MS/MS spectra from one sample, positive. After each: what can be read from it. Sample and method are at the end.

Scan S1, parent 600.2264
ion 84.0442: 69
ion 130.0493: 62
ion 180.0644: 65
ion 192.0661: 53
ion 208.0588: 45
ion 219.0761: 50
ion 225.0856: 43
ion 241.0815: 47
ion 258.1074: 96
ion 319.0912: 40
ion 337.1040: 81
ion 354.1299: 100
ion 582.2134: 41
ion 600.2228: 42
Best formula C26H31FN9O5P as [M+H]+; not identified further. RT = 1119 s.
Assigned peaks: 84.0442 = C4H6NO+ | 582.2134 = C26H30FN9O4P+ (H2O lost) | 600.2228 = C26H32FN9O5P+ (precursor)

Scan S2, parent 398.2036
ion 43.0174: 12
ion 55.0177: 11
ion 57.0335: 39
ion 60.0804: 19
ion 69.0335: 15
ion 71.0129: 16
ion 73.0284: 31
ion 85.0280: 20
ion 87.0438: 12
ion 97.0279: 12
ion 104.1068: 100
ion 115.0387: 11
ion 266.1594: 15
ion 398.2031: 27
Formula only (level 4): ion C16H32NO10+; adduct uncertain. RT = 1291 s.
Assigned peaks: 43.0174 = C2H3O+ | 55.0177 = C3H3O+ | 57.0335 = C3H5O+ | 69.0335 = C4H5O+ | 71.0129 = C3H3O2+ | 73.0284 = C3H5O2+ | 85.0280 = C4H5O2+ | 87.0438 = C4H7O2+ | 97.0279 = C5H5O2+ | 115.0387 = C5H7O3+ | 266.1594 = C11H24NO6+ (C5H8O4 lost) | 398.2031 = C16H32NO10+ (precursor)

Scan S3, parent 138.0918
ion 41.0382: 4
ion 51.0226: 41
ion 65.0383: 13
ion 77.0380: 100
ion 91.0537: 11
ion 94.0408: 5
The ion is C8H12NO+. Likely class: Benzene and substituted derivatives. Estimated probability 1.00. RT = 1751 s.
Assigned peaks: 51.0226 = C4H3+ (C4H9NO lost) | 65.0383 = C5H5+ (C3H7NO lost) | 77.0380 = C6H5+ (C2H7NO lost) | 91.0537 = C7H7+ (CH5NO lost)

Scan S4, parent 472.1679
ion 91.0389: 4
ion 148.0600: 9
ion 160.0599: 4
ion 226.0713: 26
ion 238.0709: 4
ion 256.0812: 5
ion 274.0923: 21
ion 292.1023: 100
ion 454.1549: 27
Ion C17H30NO14+, likely [M+H]+ of C17H29NO14; structure open. Estimated probability 0.98. RT = 1099 s.
Structure candidates for C17H29NO14 [M+H]+, most likely first: O=C(O)CCC(NCC1(O)OCC(O)C(OC2OC(CO)C(O)C(O)C2O)C1O)C(=O)O: 0.14 | O=C(O)CCC(NCC1(O)OC(CO)C(OC2OC(CO)C(O)C(O)C2O)C1O)C(=O)O (in silico): 0.05 | something else: 0.81
Assigned peaks: 148.0600 = C5H10NO4+ | 226.0713 = C10H12NO5+ | 238.0709 = C11H12NO5+ | 256.0812 = C11H14NO6+ | 274.0923 = C11H16NO7+ (C6H14O7 lost) | 292.1023 = C11H18NO8+ (C6H12O6 lost) | 454.1549 = C17H28NO13+ (H2O lost)

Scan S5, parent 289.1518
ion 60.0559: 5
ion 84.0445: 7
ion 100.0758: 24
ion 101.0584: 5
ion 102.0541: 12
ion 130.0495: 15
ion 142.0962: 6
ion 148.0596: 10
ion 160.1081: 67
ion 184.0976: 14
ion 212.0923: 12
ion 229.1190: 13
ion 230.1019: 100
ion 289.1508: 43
Ion C11H21N4O5+, likely [M+H]+ of C11H20N4O5; structure open. Likely class: Carboxylic acids and derivatives. Estimated probability 0.99. RT = 1072 s.
Structure candidates for C11H20N4O5 [M+H]+, most likely first: N=C(N)NCCCCC(=O)NC(CCC(=O)O)C(=O)O (in silico): 0.21 | something else: 0.79
Assigned peaks: 84.0445 = C4H6NO+ | 100.0758 = C5H10NO+ (C6H11N3O4 lost) | 102.0541 = C4H8NO2+ (C7H13N3O3 lost) | 130.0495 = C5H8NO3+ (C6H13N3O2 lost) | 142.0962 = C6H12N3O+ (C5H9NO4 lost) | 148.0596 = C5H10NO4+ (C6H11N3O lost) | 160.1081 = C6H14N3O2+ (C5H7NO3 lost) | 230.1019 = C10H16NO5+ (CH5N3 lost) | 289.1508 = C11H21N4O5+ (precursor)

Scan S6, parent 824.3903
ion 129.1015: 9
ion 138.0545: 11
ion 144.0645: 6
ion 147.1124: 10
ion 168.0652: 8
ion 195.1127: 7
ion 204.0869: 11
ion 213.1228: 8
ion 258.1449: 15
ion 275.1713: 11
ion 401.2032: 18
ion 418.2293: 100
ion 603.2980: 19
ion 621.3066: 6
Ion C33H58N7O17+, likely [M+H]+ of C33H57N7O17; structure open. Likely class: Saccharolipids. Estimated probability 0.98. RT = 1062 s.
Structure candidates for C33H57N7O17 [M+H]+, most likely first: (NAG)(NAM)-AqK, CC(=O)NC1C(OC2C(CO)OC(O)C(NC(C)=O)C2OC(C)C(=O)NC(C)C(=O)NC(CCC(=O)NC(CCCCN)C(=O)O)C(N)=O)OC(CO)C(O)C1O (in silico): 0.10 | CC(=O)NC1C(O)OC(CO)C(OC2OC(CO)C(O)C(OC(C)C(=O)NC(C)C(=O)NC(CCC(=O)NC(CCCCN)C(=O)O)C(N)=O)C2NC(C)=O)C1O: 0.06 | something else: 0.84
Assigned peaks: 129.1015 = C6H13N2O+ | 138.0545 = C7H8NO2+ | 144.0645 = C6H10NO3+ | 147.1124 = C6H15N2O2+ | 168.0652 = C8H10NO3+ | 195.1127 = C10H15N2O2+ | 213.1228 = C10H17N2O3+ | 275.1713 = C11H23N4O4+ | 418.2293 = C17H32N5O7+

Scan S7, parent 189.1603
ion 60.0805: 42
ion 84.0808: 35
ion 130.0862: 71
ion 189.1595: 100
The ion is C9H21N2O2+. Likely class: Carboxylic acids and derivatives. Estimated probability 1.00. RT = 1414 s.
Assigned peaks: 60.0805 = C3H10N+ (C6H11NO2 lost) | 84.0808 = C5H10N+ (C4H11NO2 lost) | 130.0862 = C6H12NO2+ (C3H9N lost) | 189.1595 = C9H21N2O2+ (precursor)

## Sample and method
Species: Mus musculus
Mass spectrometer: Agilent 6545 series quadrupole
Strain: C57BL/6
Mouse group: A
Material: feces
Time: day 9
Study: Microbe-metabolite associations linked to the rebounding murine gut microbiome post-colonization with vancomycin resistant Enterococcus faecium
